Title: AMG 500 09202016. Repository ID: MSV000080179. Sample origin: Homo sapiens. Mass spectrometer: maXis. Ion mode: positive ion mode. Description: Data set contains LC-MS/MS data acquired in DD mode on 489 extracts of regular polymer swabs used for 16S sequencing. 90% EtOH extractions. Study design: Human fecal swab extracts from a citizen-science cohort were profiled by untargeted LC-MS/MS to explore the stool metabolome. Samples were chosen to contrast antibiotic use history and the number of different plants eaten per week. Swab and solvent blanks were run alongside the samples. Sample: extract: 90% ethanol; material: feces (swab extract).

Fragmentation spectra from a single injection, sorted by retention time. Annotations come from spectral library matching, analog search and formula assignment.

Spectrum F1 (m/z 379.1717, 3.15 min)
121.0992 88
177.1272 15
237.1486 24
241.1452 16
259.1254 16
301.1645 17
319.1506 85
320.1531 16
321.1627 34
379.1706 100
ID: Ion C18H28NaO7+, likely [M+Na]+ of C18H28O7; structure open. Likely class: Carboxylic acids and derivatives. (p = 0.96).
Peak formulas, by exact mass: 121.0992 = C9H13+; 177.1272 = C12H17O+; 321.1627 = C16H26NaO5+ loss of C2H2O2; 379.1706 = C18H28NaO7+ (precursor)

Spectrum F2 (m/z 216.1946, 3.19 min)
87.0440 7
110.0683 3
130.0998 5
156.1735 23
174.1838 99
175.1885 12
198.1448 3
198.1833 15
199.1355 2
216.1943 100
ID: Ion C12H26NO2+, likely [M+H]+ of C12H25NO2; structure open. Likely class: Carboxylic acids and derivatives. (p = 0.98).
Chance of each structure for C12H25NO2 [M+H]+: CCCCCCCCN(CCO)C(C)=O (in silico) (0.20); something else (0.80)
Peak formulas, by exact mass: 87.0440 = C4H7O2+; 156.1735 = C10H22N+ loss of C2H4O2; 174.1838 = C10H24NO+ loss of C2H2O; 198.1833 = C12H24NO+ loss of H2O; 216.1943 = C12H26NO2+ (precursor)

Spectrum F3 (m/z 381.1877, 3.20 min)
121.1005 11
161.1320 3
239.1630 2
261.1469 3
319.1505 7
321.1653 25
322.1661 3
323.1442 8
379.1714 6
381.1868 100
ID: Ion C18H30NaO7+, likely [M+Na]+ of C18H30O7; structure open. (p = 0.94).
Chance of each structure for C18H30O7 [M+Na]+: 2-[6-(2,4-diacetyloxybutyl)-3-methyloxan-2-yl]ethyl acetate, CC(=O)OCCC(CC1CCC(C)C(CCOC(C)=O)O1)OC(C)=O (0.15); something else (0.85)
Peak formulas, by exact mass: 121.1005 = C9H13+; 161.1320 = C12H17+; 239.1630 = C14H23O3+; 261.1469 = C16H21O3+; 321.1653 = C16H26NaO5+ loss of C2H4O2; 323.1442 = C15H24NaO6+ loss of C3H6O; 381.1868 = C18H30NaO7+ (precursor)

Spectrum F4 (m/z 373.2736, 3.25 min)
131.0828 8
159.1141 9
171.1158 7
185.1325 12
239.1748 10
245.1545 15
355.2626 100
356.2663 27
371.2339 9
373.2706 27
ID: cholic acid, CC(CCC(=O)O)C1CCC2C3C(O)CC4CC(O)CCC4(C)C3CC(O)C12C or a close isomer (C24H40O5, [M+H-2H2O]+). Likely class: Steroids and steroid derivatives. (p = 0.93).
Chance of each structure for C24H40O5 [M+H-2H2O]+: cholic acid, CC(CCC(=O)O)C1CCC2C3C(O)CC4CC(O)CCC4(C)C3CC(O)C12C (0.17); CC(CCC(=O)O)C1CC2C3C(O)CC4CC(O)CCC4(C)C3CC(O)C2(C)C1 (0.05); 6a,12a-Dihydroxylithocholic acid, CC(CCC(=O)O)C1CCC2C3CC(O)C4CC(O)CCC4(C)C3CC(O)C12C (0.04); Cygnocholic acid, CC(CCC(=O)O)C1CC(O)C2C3C(O)CC4CC(O)CCC4(C)C3CCC12C (0.04); something else (0.70)
Peak formulas, by exact mass: 171.1158 = C13H15+; 355.2626 = C24H35O2+ loss of H2O; 373.2706 = C24H37O3+ (precursor)

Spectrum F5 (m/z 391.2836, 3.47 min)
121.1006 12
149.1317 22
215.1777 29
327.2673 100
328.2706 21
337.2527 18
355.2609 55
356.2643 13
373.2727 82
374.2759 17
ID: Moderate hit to 12-Ketolithocholic acid, C1CC(C(C)CCC(=O)O)C2(C)C(=O)CC3C(CCC4CC(O)CCC43C)C12; C24H38O4 as [M+H]+. The formula is firmer than the structure. Class: Lipids and lipid-like molecules / Steroids and steroid derivatives.
Peak formulas, by exact mass: 121.1006 = C9H13+; 149.1317 = C11H17+; 215.1777 = C16H23+; 327.2673 = C23H35O+ loss of CH2O2 + H2O; 355.2609 = C24H35O2+ loss of 2 H2O; 373.2727 = C24H37O3+ loss of H2O

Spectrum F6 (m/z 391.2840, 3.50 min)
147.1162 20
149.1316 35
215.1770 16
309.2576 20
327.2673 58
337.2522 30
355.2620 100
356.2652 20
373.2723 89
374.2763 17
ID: Ion formula C24H39O4+; adduct and structure open. Likely class: Steroids and steroid derivatives. (p = 1.00).
Peak formulas, by exact mass: 147.1162 = C11H15+; 149.1316 = C11H17+; 215.1770 = C16H23+; 327.2673 = C23H35O+ loss of CH2O2 + H2O; 337.2522 = C24H33O+ loss of 3 H2O; 355.2620 = C24H35O2+ loss of 2 H2O; 373.2723 = C24H37O3+ loss of H2O

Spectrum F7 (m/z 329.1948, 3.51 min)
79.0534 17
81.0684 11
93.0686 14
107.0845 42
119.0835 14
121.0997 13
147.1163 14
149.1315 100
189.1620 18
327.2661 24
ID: Ion C17H29O6+, likely [M+H]+ of C17H28O6; structure open. (p = 0.91).
Peak formulas, by exact mass: 79.0534 = C6H7+; 81.0684 = C6H9+; 93.0686 = C7H9+; 107.0845 = C8H11+; 121.0997 = C9H13+; 147.1163 = C11H15+; 149.1315 = C11H17+; 189.1620 = C14H21+

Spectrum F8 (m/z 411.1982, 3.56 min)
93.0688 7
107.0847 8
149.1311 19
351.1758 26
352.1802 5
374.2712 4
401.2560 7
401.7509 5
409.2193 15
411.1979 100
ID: Ion C19H32NaO8+, likely [M+Na]+ of C19H32O8; structure open. Likely class: Carboxylic acids and derivatives. (p = 0.94).
Peak formulas, by exact mass: 93.0688 = C7H9+; 107.0847 = C8H11+; 149.1311 = C11H17+; 351.1758 = C17H28NaO6+ loss of C2H4O2; 411.1979 = C19H32NaO8+ (precursor)
